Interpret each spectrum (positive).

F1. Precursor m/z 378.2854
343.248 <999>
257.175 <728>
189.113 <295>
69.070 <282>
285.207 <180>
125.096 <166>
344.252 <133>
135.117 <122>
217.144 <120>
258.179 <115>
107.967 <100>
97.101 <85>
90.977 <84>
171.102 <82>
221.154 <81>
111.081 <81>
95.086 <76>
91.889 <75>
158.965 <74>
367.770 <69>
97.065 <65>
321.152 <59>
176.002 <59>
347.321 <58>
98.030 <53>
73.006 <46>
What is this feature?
Ion C19H40NO6+, likely [M+NH4]+ of C19H36O6; structure open. (p = 0.95). Retention 277 s.
Candidates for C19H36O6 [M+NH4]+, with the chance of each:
  CC(C)(CO)COC(=O)CCCCCCCC(=O)OCC(C)(C)CO (in silico) (19%)
  bis(5-hydroxypentyl) nonanedioate, O=C(CCCCCCCC(=O)OCCCCCO)OCCCCCO (4%)
  something else (77%)
Peak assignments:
  m/z 343.248 C19H35O5+ (loss of H2O + NH3)
  m/z 285.207 C16H29O4+ (loss of C3H11NO2)
  m/z 217.144 C11H21O4+
  m/z 189.113 C9H17O4+
  m/z 171.102 C9H15O3+
  m/z 135.117 C10H15+
  m/z 125.096 C8H13O+
  m/z 111.081 C7H11O+
  m/z 97.101 C7H13+
  m/z 97.065 C6H9O+
  m/z 95.086 C7H11+
  m/z 69.070 C5H9+

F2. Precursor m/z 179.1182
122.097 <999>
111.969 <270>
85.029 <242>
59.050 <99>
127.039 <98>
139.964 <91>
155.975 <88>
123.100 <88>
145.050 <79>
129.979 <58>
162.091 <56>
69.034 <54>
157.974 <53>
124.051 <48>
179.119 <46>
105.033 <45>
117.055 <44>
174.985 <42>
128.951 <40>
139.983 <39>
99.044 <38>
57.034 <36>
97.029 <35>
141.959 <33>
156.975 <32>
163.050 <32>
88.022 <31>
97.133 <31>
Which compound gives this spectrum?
Composition C10H15N2O+; not identified further. (p = 1.00). Retention 74 s.
Peak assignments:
  m/z 179.119 C10H15N2O+ (precursor)
  m/z 162.091 C10H12NO+ (loss of NH3)
  m/z 122.097 C8H12N+ (loss of C2H3NO)
  m/z 105.033 C7H5O+ (loss of C3H10N2)
  m/z 69.034 C4H5O+
  m/z 59.050 C3H7O+

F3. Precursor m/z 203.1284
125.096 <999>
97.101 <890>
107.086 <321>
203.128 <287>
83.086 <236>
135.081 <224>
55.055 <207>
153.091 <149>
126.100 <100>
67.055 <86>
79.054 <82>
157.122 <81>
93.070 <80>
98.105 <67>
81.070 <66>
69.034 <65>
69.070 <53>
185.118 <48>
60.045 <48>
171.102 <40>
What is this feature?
Composition C10H19O4+; not identified further. (p = 1.00). Retention 222 s.
Peak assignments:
  m/z 203.128 C10H19O4+ (precursor)
  m/z 185.118 C10H17O3+ (loss of H2O)
  m/z 171.102 C9H15O3+ (loss of CH4O)
  m/z 157.122 C9H17O2+ (loss of CH2O2)
  m/z 153.091 C9H13O2+ (loss of CH6O2)
  m/z 135.081 C9H11O+ (loss of CH8O3)
  m/z 125.096 C8H13O+ (loss of C2H6O3)
  m/z 107.086 C8H11+ (loss of C2H8O4)
  m/z 97.101 C7H13+
  m/z 93.070 C7H9+
  m/z 83.086 C6H11+
  m/z 81.070 C6H9+
  m/z 79.054 C6H7+
  m/z 69.070 C5H9+
  m/z 69.034 C4H5O+
  m/z 67.055 C5H7+
  m/z 55.055 C4H7+

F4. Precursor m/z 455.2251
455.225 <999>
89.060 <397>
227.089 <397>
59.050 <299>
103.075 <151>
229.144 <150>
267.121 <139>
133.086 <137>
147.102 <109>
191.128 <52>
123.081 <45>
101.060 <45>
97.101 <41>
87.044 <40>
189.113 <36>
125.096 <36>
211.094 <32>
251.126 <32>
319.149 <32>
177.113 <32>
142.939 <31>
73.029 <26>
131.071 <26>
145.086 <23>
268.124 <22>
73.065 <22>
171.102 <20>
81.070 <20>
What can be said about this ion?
Ion C21H36NaO9+, likely [M+Na]+ of C21H36O9; structure open. (p = 0.97). Retention 235 s.
Peak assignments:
  m/z 455.225 C21H36NaO9+ (precursor)
  m/z 267.121 C12H20NaO5+
  m/z 251.126 C12H20NaO4+
  m/z 229.144 C12H21O4+
  m/z 227.089 C9H16NaO5+
  m/z 211.094 C9H16NaO4+
  m/z 191.128 C9H19O4+
  m/z 189.113 C9H17O4+
  m/z 177.113 C8H17O4+
  m/z 171.102 C9H15O3+
  m/z 147.102 C7H15O3+
  m/z 145.086 C7H13O3+
  m/z 133.086 C6H13O3+
  m/z 131.071 C6H11O3+
  m/z 125.096 C8H13O+
  m/z 123.081 C8H11O+
  m/z 103.075 C5H11O2+
  m/z 101.060 C5H9O2+
  m/z 97.101 C7H13+
  m/z 89.060 C4H9O2+
  m/z 87.044 C4H7O2+
  m/z 81.070 C6H9+
  m/z 73.065 C4H9O+
  m/z 73.029 C3H5O2+
  m/z 59.050 C3H7O+

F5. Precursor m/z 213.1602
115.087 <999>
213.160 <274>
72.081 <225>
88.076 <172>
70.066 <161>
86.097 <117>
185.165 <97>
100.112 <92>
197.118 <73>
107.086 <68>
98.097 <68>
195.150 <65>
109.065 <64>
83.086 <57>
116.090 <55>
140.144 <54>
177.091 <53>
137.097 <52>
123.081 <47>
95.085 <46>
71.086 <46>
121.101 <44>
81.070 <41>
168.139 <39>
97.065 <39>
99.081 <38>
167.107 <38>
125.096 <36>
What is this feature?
Composition C11H21N2O2+; not identified further. (p = 1.00). Retention 170 s.
Candidates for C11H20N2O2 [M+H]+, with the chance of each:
  CCCCCC(=O)NC1CCCNC1=O (in silico) (12%)
  something else (88%)
Peak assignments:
  m/z 213.160 C11H21N2O2+ (precursor)
  m/z 195.150 C11H19N2O+ (loss of H2O)
  m/z 185.165 C10H21N2O+ (loss of CO)
  m/z 140.144 C9H18N+ (loss of C2H3NO2)
  m/z 137.097 C9H13O+ (loss of C2H8N2O)
  m/z 123.081 C8H11O+ (loss of C3H10N2O)
  m/z 121.101 C9H13+ (loss of C2H8N2O2)
  m/z 115.087 C5H11N2O+ (loss of C6H10O)
  m/z 109.065 C7H9O+
  m/z 107.086 C8H11+
  m/z 100.112 C6H14N+
  m/z 98.097 C6H12N+
  m/z 95.085 C7H11+
  m/z 88.076 C4H10NO+
  m/z 86.097 C5H12N+
  m/z 83.086 C6H11+
  m/z 81.070 C6H9+
  m/z 72.081 C4H10N+
  m/z 71.086 C5H11+
  m/z 70.066 C4H8N+

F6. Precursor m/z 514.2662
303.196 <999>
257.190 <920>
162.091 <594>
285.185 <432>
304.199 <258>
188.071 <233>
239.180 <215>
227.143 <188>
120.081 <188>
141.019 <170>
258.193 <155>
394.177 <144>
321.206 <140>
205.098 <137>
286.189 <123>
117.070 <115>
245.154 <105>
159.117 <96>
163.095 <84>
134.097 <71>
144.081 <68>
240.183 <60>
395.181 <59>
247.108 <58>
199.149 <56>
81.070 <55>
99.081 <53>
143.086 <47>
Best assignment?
Composition C25H40NO10+; not identified further. (p = 0.98). Retention 195 s.
Peak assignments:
  m/z 394.177 C24H26O5+•
  m/z 321.206 C19H29O4+
  m/z 303.196 C19H27O3+
  m/z 285.185 C19H25O2+
  m/z 257.190 C18H25O+
  m/z 245.154 C16H21O2+
  m/z 239.180 C18H23+
  m/z 227.143 C16H19O+
  m/z 199.149 C15H19+
  m/z 188.071 C11H10NO2+
  m/z 162.091 C10H12NO+
  m/z 159.117 C12H15+
  m/z 143.086 C11H11+
  m/z 141.019 C6H5O4+
  m/z 117.070 C9H9+
  m/z 99.081 C6H11O+
  m/z 81.070 C6H9+

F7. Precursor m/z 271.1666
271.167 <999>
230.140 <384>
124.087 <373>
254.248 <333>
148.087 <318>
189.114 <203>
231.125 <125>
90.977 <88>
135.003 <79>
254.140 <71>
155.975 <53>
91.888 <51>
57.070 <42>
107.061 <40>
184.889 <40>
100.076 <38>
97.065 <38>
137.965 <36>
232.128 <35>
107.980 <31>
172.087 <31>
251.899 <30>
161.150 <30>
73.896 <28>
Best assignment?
Composition C14H19N6+; not identified further. Another ion of the same compound would help confirm this. (p = 0.97). Retention 498 s.
Peak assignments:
  m/z 271.167 C14H19N6+ (precursor)
  m/z 254.140 C14H16N5+ (loss of NH3)
  m/z 230.140 C12H16N5+ (loss of C2H3N)
  m/z 189.114 C10H13N4+ (loss of C4H6N2)
  m/z 172.087 C10H10N3+ (loss of C4H9N3)
  m/z 148.087 C8H10N3+
  m/z 124.087 C6H10N3+
  m/z 107.061 C6H7N2+
  m/z 57.070 C4H9+

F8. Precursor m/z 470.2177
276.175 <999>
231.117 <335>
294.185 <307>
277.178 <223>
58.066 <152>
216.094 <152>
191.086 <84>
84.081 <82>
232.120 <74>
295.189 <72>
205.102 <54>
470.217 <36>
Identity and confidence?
Ion C26H32NO7+, likely [M+H]+ of C26H31NO7; structure open. (p = 0.93). Retention 168 s.
Candidates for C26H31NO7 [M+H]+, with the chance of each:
  CN(C)CCC=C1c2ccccc2CC(OC2OC(C(=O)O)C(O)C(O)C2O)c2ccccc21 (in silico) (18%)
  C[N+](C)(CCC=C1c2ccccc2CC(O)c2ccccc21)C1OC(C(=O)[O-])C(O)C(O)C1O (9%)
  something else (73%)
Peak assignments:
  m/z 470.217 C26H32NO7+ (precursor)
  m/z 294.185 C20H24NO+
  m/z 276.175 C20H22N+
  m/z 231.117 C18H15+
  m/z 216.094 C17H12+•
  m/z 205.102 C16H13+
  m/z 191.086 C15H11+
  m/z 84.081 C5H10N+
  m/z 58.066 C3H8N+

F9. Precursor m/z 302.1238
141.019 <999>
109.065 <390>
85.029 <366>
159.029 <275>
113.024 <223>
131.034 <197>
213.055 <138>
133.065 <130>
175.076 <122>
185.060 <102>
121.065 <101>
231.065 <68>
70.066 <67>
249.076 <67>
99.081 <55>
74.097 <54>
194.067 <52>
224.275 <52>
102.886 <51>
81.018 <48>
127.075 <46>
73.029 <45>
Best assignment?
Composition C13H20NO7+; not identified further. Class: Organooxygen compounds. (p = 1.00). Retention 150 s.
Peak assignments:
  m/z 249.076 C13H13O5+ (loss of 2 H2O + NH3)
  m/z 231.065 C13H11O4+ (loss of H9NO3)
  m/z 213.055 C13H9O3+ (loss of H11NO4)
  m/z 194.067 C6H12NO6+
  m/z 185.060 C12H9O2+
  m/z 175.076 C11H11O2+
  m/z 159.029 C6H7O5+
  m/z 141.019 C6H5O4+
  m/z 133.065 C9H9O+
  m/z 131.034 C5H7O4+
  m/z 127.075 C7H11O2+
  m/z 121.065 C8H9O+
  m/z 113.024 C5H5O3+
  m/z 109.065 C7H9O+
  m/z 99.081 C6H11O+
  m/z 85.029 C4H5O2+
  m/z 81.018 CH5O4+
  m/z 73.029 C3H5O2+

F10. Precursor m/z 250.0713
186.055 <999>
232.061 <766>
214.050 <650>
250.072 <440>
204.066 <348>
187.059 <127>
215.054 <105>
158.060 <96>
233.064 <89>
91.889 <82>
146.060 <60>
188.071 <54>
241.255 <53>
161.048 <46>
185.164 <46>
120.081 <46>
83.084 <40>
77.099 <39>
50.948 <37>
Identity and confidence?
Ion C12H12NO5+, likely [M+H]+ of C12H11NO5; structure open. (p = 0.96). Retention 59 s.
Candidates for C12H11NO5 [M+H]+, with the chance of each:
  2,3-dihydroxy-3-(4-oxo-1H-quinolin-8-yl)propanoic acid, O=C(O)C(O)C(O)c1cccc2c(=O)cc[nH]c12 (28%)
  something else (72%)
Peak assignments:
  m/z 250.072 C12H12NO5+ (precursor)
  m/z 232.061 C12H10NO4+ (loss of H2O)
  m/z 214.050 C12H8NO3+ (loss of 2 H2O)
  m/z 204.066 C11H10NO3+ (loss of CH2O2)
  m/z 188.071 C11H10NO2+ (loss of CH2O3)
  m/z 186.055 C11H8NO2+ (loss of CH2O2 + H2O)
  m/z 158.060 C10H8NO+ (loss of C2H4O4)
  m/z 146.060 C9H8NO+
  m/z 120.081 C8H10N+

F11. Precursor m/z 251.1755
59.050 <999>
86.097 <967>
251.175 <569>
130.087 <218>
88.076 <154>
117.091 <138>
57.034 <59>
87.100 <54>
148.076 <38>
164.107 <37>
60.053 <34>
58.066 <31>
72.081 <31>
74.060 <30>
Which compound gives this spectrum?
Composition C14H23N2O2+; not identified further. (p = 1.00). Retention 163 s.
Candidates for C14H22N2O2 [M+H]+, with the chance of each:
  Lidocaine-N-Oxide, CC[N+]([O-])(CC)CC(=O)Nc1c(C)cccc1C (13%)
  something else (87%)
Peak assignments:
  m/z 251.175 C14H23N2O2+ (precursor)
  m/z 130.087 C6H12NO2+
  m/z 117.091 C6H13O2+
  m/z 88.076 C4H10NO+
  m/z 86.097 C5H12N+
  m/z 59.050 C3H7O+
  m/z 57.034 C3H5O+

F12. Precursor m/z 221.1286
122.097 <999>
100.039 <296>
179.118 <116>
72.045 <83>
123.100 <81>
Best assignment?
Composition C12H17N2O2+; not identified further. (p = 1.00). Retention 139 s.
Peak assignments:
  m/z 179.118 C10H15N2O+ (loss of C2H2O)
  m/z 122.097 C8H12N+ (loss of C4H5NO2)
  m/z 100.039 C4H6NO2+
  m/z 72.045 C3H6NO+

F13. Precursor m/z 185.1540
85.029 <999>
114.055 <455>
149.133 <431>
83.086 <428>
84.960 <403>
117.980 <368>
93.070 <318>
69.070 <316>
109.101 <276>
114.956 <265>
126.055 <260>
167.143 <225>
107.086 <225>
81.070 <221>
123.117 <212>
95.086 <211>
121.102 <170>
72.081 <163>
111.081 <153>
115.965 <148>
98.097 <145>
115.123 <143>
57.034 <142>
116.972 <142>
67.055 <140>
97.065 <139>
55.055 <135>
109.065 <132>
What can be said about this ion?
Ion C11H21O2+, likely [M+H]+ of C11H20O2; structure open. (p = 0.97). Retention 234 s.
Peak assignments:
  m/z 167.143 C11H19O+ (loss of H2O)
  m/z 149.133 C11H17+ (loss of 2 H2O)
  m/z 123.117 C9H15+ (loss of C2H6O2)
  m/z 121.102 C9H13+ (loss of C2H8O2)
  m/z 111.081 C7H11O+ (loss of C4H10O)
  m/z 109.101 C8H13+ (loss of C3H8O2)
  m/z 107.086 C8H11+ (loss of C3H10O2)
  m/z 97.065 C6H9O+ (loss of C5H12O)
  m/z 95.086 C7H11+ (loss of C4H10O2)
  m/z 93.070 C7H9+ (loss of C4H12O2)
  m/z 85.029 C4H5O2+
  m/z 83.086 C6H11+
  m/z 81.070 C6H9+
  m/z 69.070 C5H9+
  m/z 67.055 C5H7+
  m/z 57.034 C3H5O+
  m/z 55.055 C4H7+

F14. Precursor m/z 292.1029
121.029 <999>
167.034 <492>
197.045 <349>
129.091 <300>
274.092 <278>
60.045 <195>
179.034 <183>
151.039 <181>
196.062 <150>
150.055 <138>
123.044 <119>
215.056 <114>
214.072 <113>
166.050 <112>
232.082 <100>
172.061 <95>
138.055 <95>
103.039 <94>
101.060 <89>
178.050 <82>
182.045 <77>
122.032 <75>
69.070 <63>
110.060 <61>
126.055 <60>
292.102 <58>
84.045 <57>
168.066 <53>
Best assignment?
Composition C11H18NO8+; not identified further. (p = 1.00). Retention 226 s.
Peak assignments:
  m/z 292.102 C11H18NO8+ (precursor)
  m/z 274.092 C11H16NO7+ (loss of H2O)
  m/z 232.082 C9H14NO6+ (loss of C2H4O2)
  m/z 215.056 C9H11O6+ (loss of C2H7NO2)
  m/z 214.072 C9H12NO5+ (loss of C2H6O3)
  m/z 197.045 C9H9O5+ (loss of C2H9NO3)
  m/z 196.062 C9H10NO4+ (loss of C2H8O4)
  m/z 182.045 C8H8NO4+
  m/z 179.034 C9H7O4+
  m/z 178.050 C9H8NO3+
  m/z 172.061 C7H10NO4+
  m/z 168.066 C8H10NO3+
  m/z 167.034 C8H7O4+
  m/z 166.050 C8H8NO3+
  m/z 151.039 C8H7O3+
  m/z 150.055 C8H8NO2+
  m/z 138.055 C7H8NO2+
  m/z 129.091 C7H13O2+
  m/z 126.055 C6H8NO2+
  m/z 123.044 C7H7O2+
  m/z 121.029 C7H5O2+
  m/z 110.060 C6H8NO+
  m/z 103.039 C4H7O3+
  m/z 101.060 C5H9O2+
  m/z 84.045 C4H6NO+
  m/z 69.070 C5H9+
  m/z 60.045 C2H6NO+

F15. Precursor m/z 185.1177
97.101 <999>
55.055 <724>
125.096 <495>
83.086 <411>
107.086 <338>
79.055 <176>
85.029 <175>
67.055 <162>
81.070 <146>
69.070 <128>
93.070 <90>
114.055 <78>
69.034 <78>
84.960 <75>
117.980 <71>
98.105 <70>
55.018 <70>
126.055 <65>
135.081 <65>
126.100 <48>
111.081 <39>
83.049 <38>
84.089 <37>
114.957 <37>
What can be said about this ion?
Level 3: related to the [M+H-H2O]+ ion of Azelaic acid, O=C(O)CCCCCCCC(=O)O, with +CH2 (+14.0157 Da). That gives C10H17O3+. Probably one more CH2 (methylated form or homolog); the site is not known. The link is tentative. Retention 222 s.
Peak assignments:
  m/z 135.081 C9H11O+ (loss of CH6O2)
  m/z 125.096 C8H13O+ (loss of C2H4O2)
  m/z 111.081 C7H11O+ (loss of C3H6O2)
  m/z 107.086 C8H11+ (loss of C2H6O3)
  m/z 97.101 C7H13+ (loss of C3H4O3)
  m/z 93.070 C7H9+ (loss of C3H8O3)
  m/z 83.086 C6H11+
  m/z 83.049 C5H7O+
  m/z 81.070 C6H9+
  m/z 79.055 C6H7+
  m/z 69.070 C5H9+
  m/z 69.034 C4H5O+
  m/z 67.055 C5H7+
  m/z 55.055 C4H7+
  m/z 55.018 C3H3O+

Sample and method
Organism or sample type: Homo sapiens
Acquired on: Q Exactive
Study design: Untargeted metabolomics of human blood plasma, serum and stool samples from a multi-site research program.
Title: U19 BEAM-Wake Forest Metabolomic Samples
